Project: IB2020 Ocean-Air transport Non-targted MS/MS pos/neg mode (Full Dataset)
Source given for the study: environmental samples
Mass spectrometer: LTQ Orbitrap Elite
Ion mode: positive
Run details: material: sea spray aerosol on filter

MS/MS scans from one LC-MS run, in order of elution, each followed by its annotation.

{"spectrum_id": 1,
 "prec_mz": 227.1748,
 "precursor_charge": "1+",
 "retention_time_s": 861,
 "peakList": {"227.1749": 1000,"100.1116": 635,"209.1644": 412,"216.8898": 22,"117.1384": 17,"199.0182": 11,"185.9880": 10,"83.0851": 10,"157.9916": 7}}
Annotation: Ion formula C12H23N2O2+; adduct and structure open.
Peak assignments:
- m/z 227.1749 C12H23N2O2+ (precursor)
- m/z 209.1644 C12H21N2O+ (H2O lost)
- m/z 100.1116 C6H14N+

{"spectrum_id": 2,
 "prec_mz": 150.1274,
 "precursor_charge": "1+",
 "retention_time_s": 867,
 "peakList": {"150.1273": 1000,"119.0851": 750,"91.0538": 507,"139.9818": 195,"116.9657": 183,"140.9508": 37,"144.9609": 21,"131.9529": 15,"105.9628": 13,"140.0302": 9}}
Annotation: Ion formula C10H16N+; adduct and structure open. Likely class: Benzene and substituted derivatives.
Peak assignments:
- m/z 150.1273 C10H16N+ (precursor)
- m/z 119.0851 C9H11+ (CH5N lost)
- m/z 91.0538 C7H7+ (C3H9N lost)

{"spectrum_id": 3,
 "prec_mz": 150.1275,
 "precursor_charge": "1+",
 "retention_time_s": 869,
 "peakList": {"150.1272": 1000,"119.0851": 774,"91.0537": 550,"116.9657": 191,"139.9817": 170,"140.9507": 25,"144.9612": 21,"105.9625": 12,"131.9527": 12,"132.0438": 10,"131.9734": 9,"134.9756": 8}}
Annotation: Ion formula C10H16N+; adduct and structure open. Likely class: Benzene and substituted derivatives.
Peak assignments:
- m/z 150.1272 C10H16N+ (precursor)
- m/z 119.0851 C9H11+ (CH5N lost)
- m/z 91.0537 C7H7+ (C3H9N lost)

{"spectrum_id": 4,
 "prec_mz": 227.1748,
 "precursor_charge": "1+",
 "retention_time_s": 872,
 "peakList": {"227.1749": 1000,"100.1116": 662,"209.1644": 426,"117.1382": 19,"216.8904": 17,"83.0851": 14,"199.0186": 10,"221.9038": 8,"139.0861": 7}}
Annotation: Ion formula C12H23N2O2+; adduct and structure open.
Peak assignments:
- m/z 227.1749 C12H23N2O2+ (precursor)
- m/z 209.1644 C12H21N2O+ (H2O lost)
- m/z 100.1116 C6H14N+

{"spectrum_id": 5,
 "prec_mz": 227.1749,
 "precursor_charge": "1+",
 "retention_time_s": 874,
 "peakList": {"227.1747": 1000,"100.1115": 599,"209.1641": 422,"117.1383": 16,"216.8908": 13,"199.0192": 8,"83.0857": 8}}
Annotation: Ion formula C12H23N2O2+; adduct and structure open.
Peak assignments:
- m/z 227.1747 C12H23N2O2+ (precursor)
- m/z 209.1641 C12H21N2O+ (H2O lost)
- m/z 100.1115 C6H14N+

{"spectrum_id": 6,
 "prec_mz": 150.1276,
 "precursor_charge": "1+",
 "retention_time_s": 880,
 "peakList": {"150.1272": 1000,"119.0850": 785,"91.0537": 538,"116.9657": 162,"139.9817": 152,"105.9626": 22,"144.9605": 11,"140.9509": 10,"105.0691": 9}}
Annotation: Ion formula C10H16N+; adduct and structure open. Likely class: Benzene and substituted derivatives.
Peak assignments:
- m/z 150.1272 C10H16N+ (precursor)
- m/z 119.0850 C9H11+ (CH5N lost)
- m/z 91.0537 C7H7+ (C3H9N lost)

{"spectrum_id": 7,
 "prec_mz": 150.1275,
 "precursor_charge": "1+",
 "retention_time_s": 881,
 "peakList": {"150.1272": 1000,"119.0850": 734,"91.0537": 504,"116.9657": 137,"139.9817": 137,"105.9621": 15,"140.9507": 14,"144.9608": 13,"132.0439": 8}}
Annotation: Ion formula C10H16N+; adduct and structure open. Likely class: Benzene and substituted derivatives.
Peak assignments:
- m/z 150.1272 C10H16N+ (precursor)
- m/z 119.0850 C9H11+ (CH5N lost)
- m/z 91.0537 C7H7+ (C3H9N lost)

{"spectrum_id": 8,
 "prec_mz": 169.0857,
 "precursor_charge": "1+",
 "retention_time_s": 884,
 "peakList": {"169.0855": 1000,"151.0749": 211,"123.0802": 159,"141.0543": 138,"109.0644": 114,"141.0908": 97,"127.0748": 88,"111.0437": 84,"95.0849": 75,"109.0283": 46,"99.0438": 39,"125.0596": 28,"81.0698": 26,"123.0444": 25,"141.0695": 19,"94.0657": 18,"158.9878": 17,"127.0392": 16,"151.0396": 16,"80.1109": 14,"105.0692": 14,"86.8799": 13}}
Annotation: Likely formula C9H12O3 ([M+H]+, ion C9H13O3+).
Structure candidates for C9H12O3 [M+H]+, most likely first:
- 0.11 3-methyl-2-(3-oxobutyl)-2H-furan-5-one, CC(=O)CCC1OC(=O)C=C1C
- 0.04 3,5-dimethyl-5-(2-oxopropyl)furan-2-one, CC(=O)CC1(C)C=C(C)C(=O)O1
- 0.03 8-oxaspiro[4.5]decane-7,9-dione, O=C1CC2(CCCC2)CC(=O)O1
- 0.82 not listed
Peak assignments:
- m/z 169.0855 C9H13O3+ (precursor)
- m/z 151.0749 C9H11O2+ (H2O lost)
- m/z 141.0908 C8H13O2+ (CO lost)
- m/z 141.0543 C7H9O3+ (C2H4 lost)
- m/z 127.0748 C7H11O2+ (C2H2O lost)
- m/z 127.0392 C6H7O3+ (C3H6 lost)
- m/z 125.0596 C7H9O2+ (C2H4O lost)
- m/z 123.0802 C8H11O+ (CH2O2 lost)
- m/z 123.0444 C7H7O2+ (C2H6O lost)
- m/z 111.0437 C6H7O2+ (C3H6O lost)
- m/z 109.0644 C7H9O+ (C2H4O2 lost)
- m/z 109.0283 C6H5O2+ (C3H8O lost)
- m/z 105.0692 C8H9+ (CH2O2 + H2O lost)
- m/z 99.0438 C5H7O2+ (C4H6O lost)
- m/z 95.0849 C7H11+ (C2H2O3 lost)
- m/z 81.0698 C6H9+ (C3H4O3 lost)

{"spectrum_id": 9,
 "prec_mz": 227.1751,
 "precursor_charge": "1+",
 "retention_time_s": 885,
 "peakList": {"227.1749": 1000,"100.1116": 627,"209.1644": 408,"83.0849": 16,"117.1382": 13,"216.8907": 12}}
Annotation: Ion formula C12H23N2O2+; adduct and structure open.
Peak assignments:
- m/z 227.1749 C12H23N2O2+ (precursor)
- m/z 209.1644 C12H21N2O+ (H2O lost)
- m/z 100.1116 C6H14N+

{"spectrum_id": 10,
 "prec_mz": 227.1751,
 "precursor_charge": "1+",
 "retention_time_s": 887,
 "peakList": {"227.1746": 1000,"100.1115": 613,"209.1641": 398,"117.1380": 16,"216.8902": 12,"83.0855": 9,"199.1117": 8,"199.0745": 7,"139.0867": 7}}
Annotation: Ion formula C12H23N2O2+; adduct and structure open.
Peak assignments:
- m/z 227.1746 C12H23N2O2+ (precursor)
- m/z 209.1641 C12H21N2O+ (H2O lost)
- m/z 100.1115 C6H14N+

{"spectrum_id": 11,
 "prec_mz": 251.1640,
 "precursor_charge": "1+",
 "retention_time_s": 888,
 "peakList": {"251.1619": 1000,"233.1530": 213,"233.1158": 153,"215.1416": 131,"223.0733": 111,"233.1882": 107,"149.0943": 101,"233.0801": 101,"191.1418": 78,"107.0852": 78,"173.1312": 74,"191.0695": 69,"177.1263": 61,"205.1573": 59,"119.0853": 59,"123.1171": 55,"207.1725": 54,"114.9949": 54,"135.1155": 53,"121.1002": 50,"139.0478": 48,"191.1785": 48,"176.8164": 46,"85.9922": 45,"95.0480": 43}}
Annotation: Ion formula C15H23O3+; adduct and structure open.
Peak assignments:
- m/z 251.1619 C15H23O3+ (precursor)
- m/z 233.1530 C15H21O2+ (H2O lost)
- m/z 215.1416 C15H19O+ (2 H2O lost)
- m/z 207.1725 C14H23O+ (CO2 lost)
- m/z 205.1573 C14H21O+ (CH2O2 lost)
- m/z 191.1418 C13H19O+ (C2H4O2 lost)
- m/z 177.1263 C12H17O+ (C3H6O2 lost)
- m/z 173.1312 C13H17+ (C2H6O3 lost)
- m/z 135.1155 C10H15+
- m/z 123.1171 C9H15+
- m/z 121.1002 C9H13+
- m/z 119.0853 C9H11+
- m/z 107.0852 C8H11+
- m/z 95.0480 C6H7O+

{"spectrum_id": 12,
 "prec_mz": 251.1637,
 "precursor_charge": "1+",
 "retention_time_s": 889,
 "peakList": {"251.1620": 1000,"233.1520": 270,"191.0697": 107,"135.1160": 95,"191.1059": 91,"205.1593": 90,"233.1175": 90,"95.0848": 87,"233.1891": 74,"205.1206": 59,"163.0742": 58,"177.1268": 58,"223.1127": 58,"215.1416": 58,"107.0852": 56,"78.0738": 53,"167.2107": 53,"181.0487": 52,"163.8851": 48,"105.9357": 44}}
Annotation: Ion formula C15H23O3+; adduct and structure open.
Structure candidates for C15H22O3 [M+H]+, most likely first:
- 0.13 CC1(C)CCCC2(C)C3=C(CCC12)C(O)OC3=O
- 0.08 11-Epivaldiviolide, CC1(C)CCCC2(C)C3=C(CCC12)C(=O)OC3O
- 0.79 not listed
Peak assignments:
- m/z 251.1620 C15H23O3+ (precursor)
- m/z 233.1520 C15H21O2+ (H2O lost)
- m/z 215.1416 C15H19O+ (2 H2O lost)
- m/z 205.1206 C13H17O2+ (C2H6O lost)
- m/z 191.1059 C12H15O2+ (C3H8O lost)
- m/z 177.1268 C12H17O+ (C3H6O2 lost)
- m/z 163.0742 C10H11O2+ (C5H12O lost)
- m/z 135.1160 C10H15+
- m/z 107.0852 C8H11+
- m/z 95.0848 C7H11+
